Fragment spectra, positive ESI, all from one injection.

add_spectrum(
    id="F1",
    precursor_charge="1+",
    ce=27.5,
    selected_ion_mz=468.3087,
    ms2={104.1074: (100, "C5H14NO+"), 184.0734: (95, "C5H15NO4P+"), 86.0971: (51, "C5H12N+"), 125.0000: (28, "C2H6O4P+"), 468.3089: (25, "C22H47NO7P+ precursor"), 60.0817: (16, "C3H10N+"), 450.2988: (9, "C22H45NO6P+ (loss of H2O)"), 71.0738: 7, 57.0707: (5, "C4H9+"), 98.9847: 3, 71.0862: 2}
)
Level 3: LPC 14:0 | C22H46NO7P | [M+H]+.

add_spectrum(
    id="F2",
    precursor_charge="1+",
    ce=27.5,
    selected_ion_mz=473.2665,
    ms2={113.0002: (100, "CH6O4P+"), 361.2737: (65, "C23H37O3+"), 269.2265: (54, "C20H29+"), 287.2370: (51, "C20H31O+"), 91.0549: (40, "C7H7+"), 67.0551: (36, "C5H7+"), 81.0706: (35, "C6H9+"), 133.1013: (34, "C10H13+"), 119.0860: (33, "C9H11+"), 79.0550: (32, "C6H7+"), 105.0703: (31, "C8H9+"), 93.0705: (30, "C7H9+"), 95.0861: (27, "C7H11+"), 203.1796: (24, "C15H23+"), 131.0857: (24, "C10H11+"), 121.1014: (21, "C9H13+"), 189.1638: (19, "C14H21+"), 187.0367: (16, "C4H12O6P+")}
)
Ion C24H42O7P+, likely [M+H]+ of C24H41O7P; structure open.
Chance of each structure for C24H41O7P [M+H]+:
  CCCCCC=CCC=CCC=CCC=CCCCC(=O)OCC(O)COP(=O)(O)OC (in silico): 0.14
  CCCCCC=CCC=CCC=CCC=CCCCC(=O)OC(CO)COP(=O)(O)OC (in silico): 0.08
  something else: 0.78

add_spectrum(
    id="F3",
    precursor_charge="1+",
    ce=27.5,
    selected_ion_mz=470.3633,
    ms2={470.3634: (100, "C30H48NO3+ precursor"), 196.0970: (25, "C10H14NO3+"), 95.0861: (12, "C7H11+"), 81.0706: (10, "C6H9+"), 184.0972: (7, "C9H14NO3+"), 107.0861: (6, "C8H11+"), 109.1017: (6, "C8H13+"), 121.1015: (5, "C9H13+"), 137.1328: (5, "C10H17+"), 93.0705: (4, "C7H9+"), 123.1171: (4, "C9H15+"), 184.0736: 4, 135.1170: (4, "C10H15+"), 149.1327: (4, "C11H17+"), 163.1480: (3, "C12H19+"), 67.0549: (3, "C5H7+"), 69.0708: (3, "C5H9+"), 182.0813: (2, "C9H12NO3+")}
)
Composition C30H48NO3+; not identified further.

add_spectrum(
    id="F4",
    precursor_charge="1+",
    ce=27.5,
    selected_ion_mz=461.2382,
    ms2={177.1639: (100, "C13H21+"), 121.1014: (50, "C9H13+"), 213.1852: (34, "C13H25O2+"), 107.0860: (30, "C8H11+"), 95.0861: (27, "C7H11+"), 195.1745: (23, "C13H23O+"), 85.0291: (18, "C4H5O2+"), 99.0810: (15, "C6H11O+"), 127.0393: (15, "C6H7O3+"), 81.0706: (14, "C6H9+"), 93.0705: (12, "C7H9+"), 69.0708: (12, "C5H9+"), 135.1177: (11, "C10H15+"), 69.0342: (11, "C4H5O+"), 81.0341: (10, "C5H5O+"), 111.0807: (9, "C7H11O+"), 109.1013: (9, "C8H13+"), 87.0082: (7, "C3H3O3+")}
)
Composition C22H37O10+; not identified further.

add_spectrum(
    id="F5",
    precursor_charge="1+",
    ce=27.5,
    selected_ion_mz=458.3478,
    ms2={315.1805: (100, "C16H27O6+"), 89.0604: 88, 121.0652: (77, "C8H9O+"), 133.0862: 64, 71.0864: (63, "C5H11+"), 165.0914: (43, "C10H13O2+"), 57.0708: (32, "C4H9+"), 85.1018: (31, "C6H13+"), 93.0705: (27, "C7H9+"), 291.2324: 19, 441.3228: (18, "C25H45O6+ (loss of NH3)"), 209.1177: (17, "C12H17O3+"), 91.0548: (15, "C7H7+"), 247.2058: (13, "C17H27O+"), 177.1123: 10, 436.3037: 10, 58.0659: 7, 147.0804: (7, "C10H11O+")}
)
Composition C25H48NO6+; not identified further. Class: Benzene and substituted derivatives.

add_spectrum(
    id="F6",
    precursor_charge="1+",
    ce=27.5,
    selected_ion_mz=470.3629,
    ms2={425.3416: (100, "C29H45O2+ (loss of CH3NO)"), 453.3372: (47, "C30H45O3+ (loss of NH3)"), 95.0861: (39, "C7H11+"), 233.1535: (23, "C15H21O2+"), 121.1015: (22, "C9H13+"), 107.0860: (15, "C8H11+"), 109.1017: (15, "C8H13+"), 407.3314: (14, "C29H43O+ (loss of CH5NO2)"), 191.1795: (10, "C14H23+"), 81.0706: (9, "C6H9+"), 93.0705: (8, "C7H9+"), 177.1637: (8, "C13H21+"), 163.1483: (7, "C12H19+"), 135.1169: (7, "C10H15+"), 69.0705: (6, "C5H9+"), 119.0861: (5, "C9H11+"), 149.0959: (5, "C10H13O+"), 205.1589: (5, "C14H21O+")}
)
Composition C30H48NO3+; not identified further. Class: Prenol lipids.

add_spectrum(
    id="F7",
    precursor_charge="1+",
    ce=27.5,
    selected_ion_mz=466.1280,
    ms2={345.1082: (100, "C17H17N2O6+"), 327.0976: (57, "C17H15N2O5+"), 377.0804: (51, "C17H17N2O6S+ (loss of C3H7NO2)"), 122.0273: (34, "C3H8NO2S+"), 76.0223: (28, "C2H6NS+"), 301.1182: (26, "C16H17N2O4+"), 239.0816: (25, "C14H11N2O2+"), 309.0873: (25, "C17H13N2O4+"), 343.0932: (24, "C17H15N2O6+"), 420.1226: (23, "C19H22N3O6S+ (loss of CH2O2)"), 267.0768: (21, "C15H11N2O3+"), 285.0878: (18, "C15H13N2O4+"), 61.0115: (18, "C2H5S+"), 359.0698: (17, "C17H15N2O5S+"), 299.1030: (15, "C16H15N2O4+"), 313.0830: (15, "C16H13N2O5+"), 331.0957: 13, 213.1021: (12, "C13H13N2O+")}
)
Tentative composition C20H24N3O8S+.

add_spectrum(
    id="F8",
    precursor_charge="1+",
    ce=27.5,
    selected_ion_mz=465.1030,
    ms2={303.0499: (100, "C15H11O7+"), 85.0291: (9, "C4H5O2+"), 153.0183: (6, "C7H5O4+"), 229.0496: (5, "C13H9O4+"), 137.0234: (5, "C7H5O3+"), 69.0343: (3, "C4H5O+"), 257.0445: (3, "C14H9O5+"), 97.0290: (3, "C5H5O2+"), 201.0546: (2, "C12H9O3+"), 81.0341: (2, "C5H5O+"), 165.0185: (2, "C8H5O4+"), 127.0393: (2, "C6H7O3+")}
)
[M+H]+, C21H20O12, O=c1c(OC2OC(CO)C(O)C(O)C2O)c(-c2ccc(O)c(O)c2)oc2cc(O)cc(O)c12, Hyperoside [level 2] Alternative with the same formula: Isoquercitroside (O=c1c(OC2OC(C(O)CO)C(O)C2O)c(-c2ccc(O)c(O)c2)oc2cc(O)cc(O)c12).

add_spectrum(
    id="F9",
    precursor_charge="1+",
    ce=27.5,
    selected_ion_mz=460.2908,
    ms2={245.1903: (100, "C17H25O+"), 147.1170: (60, "C11H15+"), 227.1796: (51, "C17H23+"), 263.2008: (36, "C17H27O2+"), 119.0860: (35, "C9H11+"), 145.1014: (34, "C11H13+"), 105.0704: (34, "C8H9+"), 187.1483: (31, "C14H19+"), 281.2114: (30, "C17H29O3+"), 159.1170: (30, "C12H15+"), 185.1327: (26, "C14H17+"), 107.0860: (23, "C8H11+"), 93.0704: (23, "C7H9+"), 95.0862: (23, "C7H11+"), 81.0705: (20, "C6H9+"), 121.1016: (19, "C9H13+"), 356.1258: 18, 416.2434: 17}
)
Tentative composition C23H42NO8+.

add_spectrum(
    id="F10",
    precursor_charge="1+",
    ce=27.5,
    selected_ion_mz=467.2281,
    ms2={81.0706: (100, "C6H9+"), 105.0704: (88, "C8H9+"), 85.0291: (65, "C4H5O2+"), 145.1013: (65, "C11H13+"), 159.1171: (60, "C12H15+"), 147.1171: (60, "C11H15+"), 93.0705: (58, "C7H9+"), 107.0861: (54, "C8H11+"), 119.0859: (54, "C9H11+"), 219.1749: (51, "C15H23O+"), 69.0344: (50, "C4H5O+"), 157.1014: (49, "C12H13+"), 201.1639: (48, "C15H21+"), 95.0862: (47, "C7H11+"), 121.1015: (46, "C9H13+"), 81.0343: (42, "C5H5O+"), 91.0549: (42, "C7H7+"), 133.1014: (38, "C10H13+")}
)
Composition C24H35O9+; not identified further.

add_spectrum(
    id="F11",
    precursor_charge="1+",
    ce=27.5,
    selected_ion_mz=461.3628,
    ms2={443.3529: (100, "C29H47O3+ (loss of H2O)"), 123.1171: (52, "C9H15+"), 95.0861: (33, "C7H11+"), 107.0860: (33, "C8H11+"), 81.0706: (33, "C6H9+"), 121.1015: (32, "C9H13+"), 425.3405: 24, 217.1953: (19, "C16H25+"), 79.0549: (18, "C6H7+"), 109.1015: (18, "C8H13+"), 105.0704: (18, "C8H9+"), 69.0707: (17, "C5H9+"), 67.0551: (16, "C5H7+"), 69.0342: (15, "C4H5O+"), 305.2110: 14, 119.0858: (14, "C9H11+"), 133.1013: (13, "C10H13+"), 137.1330: 12}
)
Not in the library, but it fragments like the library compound (C=C(C)C1CCC2(C)C(CCC3C4(C)CCC(C)(C)C(O)C4CCC32C)C1(C)CCC(=O)O) offset by +1.9793 = +O -CH2. Formula C29H48O4, [M+H]+. The scaffold is a hypothesis.

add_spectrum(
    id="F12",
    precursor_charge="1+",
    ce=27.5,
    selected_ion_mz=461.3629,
    ms2={443.3535: (100, "C29H47O3+ (loss of H2O)"), 95.0862: (90, "C7H11+"), 81.0707: (80, "C6H9+"), 425.3422: (68, "C29H45O2+ (loss of 2 H2O)"), 79.0551: (53, "C6H7+"), 107.0861: (52, "C8H11+"), 69.0708: (50, "C5H9+"), 105.0704: (49, "C8H9+"), 109.1018: (49, "C8H13+"), 93.0706: (47, "C7H9+"), 119.0859: (44, "C9H11+"), 107.0497: (42, "C7H7O+"), 57.0707: (40, "C4H9+"), 67.0552: (39, "C5H7+"), 133.1014: (37, "C10H13+"), 91.0548: (36, "C7H7+"), 71.0863: (35, "C5H11+"), 55.0550: (29, "C4H7+")}
)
Composition C29H49O4+; not identified further. Class: Steroids and steroid derivatives.

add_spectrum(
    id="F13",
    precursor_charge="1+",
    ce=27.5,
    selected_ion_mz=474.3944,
    ms2={271.2424: (100, "C20H31+"), 439.3561: 91, 95.0860: (60, "C7H11+"), 121.1015: (60, "C9H13+"), 81.0706: (42, "C6H9+"), 135.1169: (37, "C10H15+"), 107.0861: (33, "C8H11+"), 149.1325: (29, "C11H17+"), 109.1013: (28, "C8H13+"), 133.1012: (28, "C10H13+"), 93.0703: (27, "C7H9+"), 287.2011: (26, "C19H27O2+"), 393.3517: (24, "C29H45+ (loss of CH7NO3)"), 163.1480: (23, "C12H19+"), 147.1172: (22, "C11H15+"), 137.1326: (22, "C10H17+"), 123.1170: (21, "C9H15+"), 187.1482: (21, "C14H19+")}
)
Ion C30H52NO3+, likely [M+NH4]+ of C30H48O3; structure open.
Chance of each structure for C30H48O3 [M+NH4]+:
  Beta-Boswellic acid, CC1CCC2(C)CCC3(C)C(=CCC4C5(C)CCC(O)C(C)(C(=O)O)C5CCC43C)C2C1C: 0.14
  something else: 0.86

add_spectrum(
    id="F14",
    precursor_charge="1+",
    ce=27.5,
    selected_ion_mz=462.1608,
    ms2={85.0291: (100, "C4H5O2+"), 127.0392: (75, "C6H7O3+"), 145.0497: (44, "C6H9O4+"), 87.0084: (43, "C3H3O3+"), 105.0187: (42, "C3H5O4+"), 109.0290: (37, "C6H5O2+"), 97.0290: (37, "C5H5O2+"), 69.0343: (33, "C4H5O+"), 81.0342: (29, "C5H5O+"), 159.0291: (27, "C6H7O5+"), 231.0502: (20, "C9H11O7+"), 137.0599: (18, "C8H9O2+"), 99.0446: (15, "C5H7O2+"), 73.0291: (12, "C3H5O2+"), 179.0702: (11, "C10H11O3+"), 221.0818: (9, "C12H13O4+"), 55.0187: (9, "C3H3O+"), 53.0395: (7, "C4H5+")}
)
Ion C19H28NO12+, likely [M+NH4]+ of C19H24O12; structure open.

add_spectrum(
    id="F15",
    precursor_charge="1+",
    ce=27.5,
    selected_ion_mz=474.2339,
    ms2={191.1431: (100, "C13H19O+"), 109.0652: (60, "C7H9O+"), 133.1014: (52, "C10H13+"), 209.1537: (44, "C13H21O2+"), 173.1327: (44, "C13H17+"), 135.0805: (31, "C9H11O+"), 131.0857: (21, "C10H11+"), 105.0703: (17, "C8H9+"), 85.0291: (15, "C4H5O2+"), 109.1016: (15, "C8H13+"), 107.0860: (13, "C8H11+"), 91.0549: (12, "C7H7+"), 123.0807: (11, "C8H11O+"), 127.0392: (10, "C6H7O3+"), 97.0653: (8, "C6H9O+"), 85.0655: (8, "C5H9O+"), 67.0551: (8, "C5H7+"), 79.0548: (8, "C6H7+")}
)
Ion C22H36NO10+, likely [M+NH4]+ of C22H32O10; structure open.

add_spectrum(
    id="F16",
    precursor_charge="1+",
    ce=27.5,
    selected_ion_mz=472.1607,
    ms2={454.1501: (100, "C24H24NO8+ (loss of H2O)"), 408.1445: (35, "C23H22NO6+ (loss of CH2O2 + H2O)"), 97.0654: (32, "C6H9O+"), 178.0500: (30, "C9H8NO3+"), 231.1017: (12, "C14H15O3+"), 152.0568: 12, 472.1580: (10, "C24H26NO9+ precursor"), 139.0393: (9, "C7H7O3+"), 135.0442: (7, "C8H7O2+"), 282.0757: 7, 163.0391: (6, "C9H7O3+"), 69.0708: (5, "C5H9+"), 123.0446: (4, "C7H7O2+"), 111.0447: (4, "C6H7O2+"), 79.0549: (4, "C6H7+"), 191.0706: 4, 176.0708: 4, 428.1704: 3}
)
Tentative composition C24H26NO9+.

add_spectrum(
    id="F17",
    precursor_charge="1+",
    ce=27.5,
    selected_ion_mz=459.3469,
    ms2={95.0862: (100, "C7H11+"), 69.0708: (76, "C5H9+"), 81.0706: (68, "C6H9+"), 115.0757: (64, "C6H11O2+"), 441.3356: 50, 109.1016: (40, "C8H13+"), 137.1326: (39, "C10H17+"), 97.0654: (34, "C6H9O+"), 107.0861: (33, "C8H11+"), 107.0496: (32, "C7H7O+"), 93.0706: (31, "C7H9+"), 123.1172: (30, "C9H15+"), 105.0704: (29, "C8H9+"), 67.0551: (28, "C5H7+"), 119.0859: (28, "C9H11+"), 459.3533: (27, "C29H47O4+ precursor"), 327.2674: 26, 173.1324: (25, "C13H17+")}
)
Composition C29H47O4+; not identified further.

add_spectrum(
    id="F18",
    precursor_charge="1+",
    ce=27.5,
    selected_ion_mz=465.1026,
    ms2={303.0501: (100, "C15H11O7+"), 85.0291: (9, "C4H5O2+"), 153.0185: (5, "C7H5O4+"), 229.0500: (5, "C13H9O4+"), 137.0235: (4, "C7H5O3+"), 69.0342: (4, "C4H5O+"), 97.0290: (4, "C5H5O2+"), 257.0453: (3, "C14H9O5+"), 165.0182: (3, "C8H5O4+"), 81.0342: (3, "C5H5O+"), 201.0534: 2, 127.0392: (2, "C6H7O3+")}
)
[M+H]+ of Hyperoside (C21H20O12); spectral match. O=c1c(OC2OC(CO)C(O)C(O)C2O)c(-c2ccc(O)c(O)c2)oc2cc(O)cc(O)c12 Alternative with the same formula: Isoquercitroside (O=c1c(OC2OC(C(O)CO)C(O)C2O)c(-c2ccc(O)c(O)c2)oc2cc(O)cc(O)c12).

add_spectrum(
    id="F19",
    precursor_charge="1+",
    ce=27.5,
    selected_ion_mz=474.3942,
    ms2={191.1795: (100, "C14H23+"), 250.0630: 59, 362.1878: 49, 95.0861: (39, "C7H11+"), 57.0708: (37, "C4H9+"), 306.1252: 36, 418.2508: 31, 109.1016: (30, "C8H13+"), 313.2740: (28, "C19H37O3+"), 251.0467: 28, 81.0706: (27, "C6H9+"), 363.1715: 21, 107.0860: (20, "C8H11+"), 121.1017: (20, "C9H13+"), 135.1169: (18, "C10H15+"), 192.1834: 16, 93.0704: (16, "C7H9+"), 223.1694: (16, "C14H23O2+")}
)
Composition C30H52NO3+; not identified further.

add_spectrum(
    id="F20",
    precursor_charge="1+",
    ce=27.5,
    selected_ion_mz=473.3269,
    ms2={165.0913: (100, "C10H13O2+"), 109.1016: (12, "C8H13+"), 81.0707: (11, "C6H9+"), 137.0963: (11, "C9H13O+"), 95.0862: (11, "C7H11+"), 67.0552: (9, "C5H7+"), 149.0963: (8, "C10H13O+"), 119.0859: (7, "C9H11+"), 97.1018: (7, "C7H13+"), 473.3233: (7, "C29H45O5+ precursor"), 55.0552: (6, "C4H7+"), 93.0706: (6, "C7H9+"), 107.0860: (6, "C8H11+"), 121.1016: (6, "C9H13+"), 69.0708: (5, "C5H9+"), 189.0916: (5, "C12H13O2+"), 105.0704: (5, "C8H9+"), 455.3068: 5}
)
Composition C29H45O5+; not identified further.

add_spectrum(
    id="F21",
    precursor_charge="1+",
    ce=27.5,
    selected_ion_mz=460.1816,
    ms2={177.0547: (100, "C10H9O3+"), 145.0285: (35, "C9H5O2+"), 117.0338: (14, "C8H5O+"), 85.0291: (6, "C4H5O2+"), 149.0598: (5, "C9H9O2+"), 89.0391: 4}
)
Ion C20H30NO11+, likely [M+NH4]+ of C20H26O11; structure open.

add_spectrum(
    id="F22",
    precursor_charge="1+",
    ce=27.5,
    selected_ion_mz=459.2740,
    ms2={215.1431: (100, "C15H19O+"), 459.2746: (78, "C27H39O6+ precursor"), 441.2636: (59, "C27H37O5+ (loss of H2O)"), 55.0551: (58, "C4H7+"), 117.0702: (56, "C9H9+"), 79.0549: (54, "C6H7+"), 67.0551: (52, "C5H7+"), 91.0548: (50, "C7H7+"), 97.1016: (50, "C7H13+"), 125.0963: (47, "C8H13O+"), 81.0705: (42, "C6H9+"), 131.0856: (41, "C10H11+"), 367.2270: (41, "C24H31O3+ (loss of C3H8O3)"), 105.0704: (36, "C8H9+"), 227.1277: (32, "C12H19O4+"), 107.0860: (29, "C8H11+"), 83.0862: (28, "C6H11+"), 93.0704: (27, "C7H9+")}
)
Composition C27H39O6+; not identified further.

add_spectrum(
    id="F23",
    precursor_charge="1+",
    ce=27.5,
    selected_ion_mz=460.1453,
    ms2={177.0549: (100, "C10H9O3+"), 85.0291: (61, "C4H5O2+"), 145.0287: (42, "C9H5O2+"), 127.0393: (40, "C6H7O3+"), 81.0343: (27, "C5H5O+"), 87.0083: (26, "C3H3O3+"), 109.0288: (25, "C6H5O2+"), 69.0344: (24, "C4H5O+"), 105.0187: (22, "C3H5O4+"), 97.0289: (22, "C5H5O2+"), 145.0495: (20, "C6H9O4+"), 195.0656: (19, "C10H11O4+"), 117.0340: (14, "C8H5O+"), 159.0294: (14, "C6H7O5+"), 99.0447: (12, "C5H7O2+"), 166.0727: 10, 89.0604: (9, "C4H9O2+"), 55.0187: (8, "C3H3O+")}
)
Ion C19H26NO12+, likely [M+NH4]+ of C19H22O12; structure open. Class: Organooxygen compounds.
Chance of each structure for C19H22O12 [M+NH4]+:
  COc1cc(C=CC(=O)O)ccc1OC1OC(COC(=O)CC(=O)O)C(O)C(O)C1O (in silico): 0.15
  something else: 0.85

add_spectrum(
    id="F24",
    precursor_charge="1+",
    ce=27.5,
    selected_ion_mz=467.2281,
    ms2={81.0706: (100, "C6H9+"), 105.0703: (87, "C8H9+"), 93.0705: (75, "C7H9+"), 145.1012: (69, "C11H13+"), 159.1170: (67, "C12H15+"), 85.0291: (62, "C4H5O2+"), 119.0860: (60, "C9H11+"), 201.1638: (56, "C15H21+"), 157.1012: (54, "C12H13+"), 219.1742: (53, "C15H23O+"), 121.1014: (49, "C9H13+"), 79.0549: (49, "C6H7+"), 147.1169: (47, "C11H15+"), 95.0860: (46, "C7H11+"), 69.0342: (45, "C4H5O+"), 107.0860: (44, "C8H11+"), 91.0547: (39, "C7H7+"), 97.0291: (39, "C5H5O2+")}
)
Composition C24H35O9+; not identified further.

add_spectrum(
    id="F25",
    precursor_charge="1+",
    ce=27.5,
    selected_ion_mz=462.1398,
    ms2={328.1182: (100, "C18H18NO5+"), 311.0915: (66, "C18H15O5+"), 293.0811: (54, "C18H13O4+"), 137.0599: (35, "C8H9O2+"), 310.1074: (33, "C18H16NO4+"), 251.0707: (33, "C16H11O3+"), 205.0651: (30, "C15H9O+"), 278.0571: (28, "C17H10O4+•"), 250.0627: (25, "C16H10O3+•"), 223.0756: (22, "C15H11O2+"), 283.0966: (20, "C17H15O4+"), 265.0867: (19, "C17H13O3+"), 462.1399: (19, "C22H24NO10+ precursor"), 278.0822: (17, "C17H12NO3+"), 299.0921: (15, "C17H15O5+"), 233.0604: (13, "C16H9O2+"), 250.0868: (13, "C16H12NO2+"), 279.0649: (9, "C17H11O4+")}
)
Ion C22H24NO10+, likely [M+H]+ of C22H23NO10; structure open.

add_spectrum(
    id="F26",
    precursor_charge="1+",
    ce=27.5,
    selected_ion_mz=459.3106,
    ms2={97.0654: (100, "C6H9O+"), 459.3101: (50, "C28H43O5+ precursor"), 93.0705: (32, "C7H9+"), 79.0550: (30, "C6H7+"), 67.0551: (27, "C5H7+"), 81.0706: (27, "C6H9+"), 55.0188: (26, "C3H3O+"), 125.0600: (24, "C7H9O2+"), 95.0861: (22, "C7H11+"), 107.0861: (19, "C8H11+"), 389.2689: (19, "C24H37O4+ (loss of C4H6O)"), 91.0549: (18, "C7H7+"), 121.1016: (16, "C9H13+"), 151.0756: (14, "C9H11O2+"), 105.0706: (14, "C8H9+"), 69.0708: (12, "C5H9+"), 109.1017: (12, "C8H13+"), 119.0860: (11, "C9H11+")}
)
Composition C28H43O5+; not identified further.

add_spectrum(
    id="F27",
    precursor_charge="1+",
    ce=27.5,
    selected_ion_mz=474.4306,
    ms2={425.3777: (100, "C30H49O+ (loss of CH7NO)"), 191.1796: (28, "C14H23+"), 443.3884: (25, "C30H51O2+ (loss of CH5N)"), 195.1744: (22, "C13H23O+"), 177.1638: (18, "C13H21+"), 121.1016: (17, "C9H13+"), 149.1327: (16, "C11H17+"), 95.0860: (15, "C7H11+"), 107.0860: (14, "C8H11+"), 474.4307: (10, "C31H56NO2+ precursor"), 109.1016: (9, "C8H13+"), 135.1170: (9, "C10H15+"), 93.0705: (8, "C7H9+"), 123.1170: (8, "C9H15+"), 81.0706: (8, "C6H9+"), 137.1327: (6, "C10H17+"), 251.2007: (6, "C16H27O2+"), 69.0706: (5, "C5H9+")}
)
Composition C31H56NO2+; not identified further.

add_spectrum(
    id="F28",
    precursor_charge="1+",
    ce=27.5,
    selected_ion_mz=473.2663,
    ms2={113.0002: (100, "CH6O4P+"), 287.2369: (44, "C20H31O+"), 269.2262: (34, "C20H29+"), 361.2737: (32, "C23H37O3+"), 119.0859: (31, "C9H11+"), 133.1013: (28, "C10H13+"), 95.0861: (28, "C7H11+"), 91.0547: (27, "C7H7+"), 81.0706: (26, "C6H9+"), 105.0703: (24, "C8H9+"), 67.0550: (22, "C5H7+"), 93.0704: (22, "C7H9+"), 121.1014: (21, "C9H13+"), 79.0549: (20, "C6H7+"), 107.0859: (17, "C8H11+"), 189.1637: (16, "C14H21+"), 109.1017: (15, "C8H13+"), 187.0367: (15, "C4H12O6P+")}
)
Ion C24H42O7P+, likely [M+H]+ of C24H41O7P; structure open.
Chance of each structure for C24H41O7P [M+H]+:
  CCCCCC=CCC=CCC=CCC=CCCCC(=O)OCC(O)COP(=O)(O)OC (in silico): 0.14
  CCCCCC=CCC=CCC=CCC=CCCCC(=O)OC(CO)COP(=O)(O)OC (in silico): 0.08
  something else: 0.78

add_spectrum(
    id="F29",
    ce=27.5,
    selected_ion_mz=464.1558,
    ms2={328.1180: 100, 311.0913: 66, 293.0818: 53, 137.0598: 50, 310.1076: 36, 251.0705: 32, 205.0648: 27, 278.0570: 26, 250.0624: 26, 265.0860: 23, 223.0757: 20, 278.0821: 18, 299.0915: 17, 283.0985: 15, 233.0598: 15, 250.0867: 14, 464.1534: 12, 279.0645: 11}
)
No confident match or formula.

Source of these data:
Source given for the study: Adiantum capillus-veneris
Acquired on: Q Exactive
Data set: Reference metabolome of Adiantum capillus-veneris, several tissues, redundant spectra removed
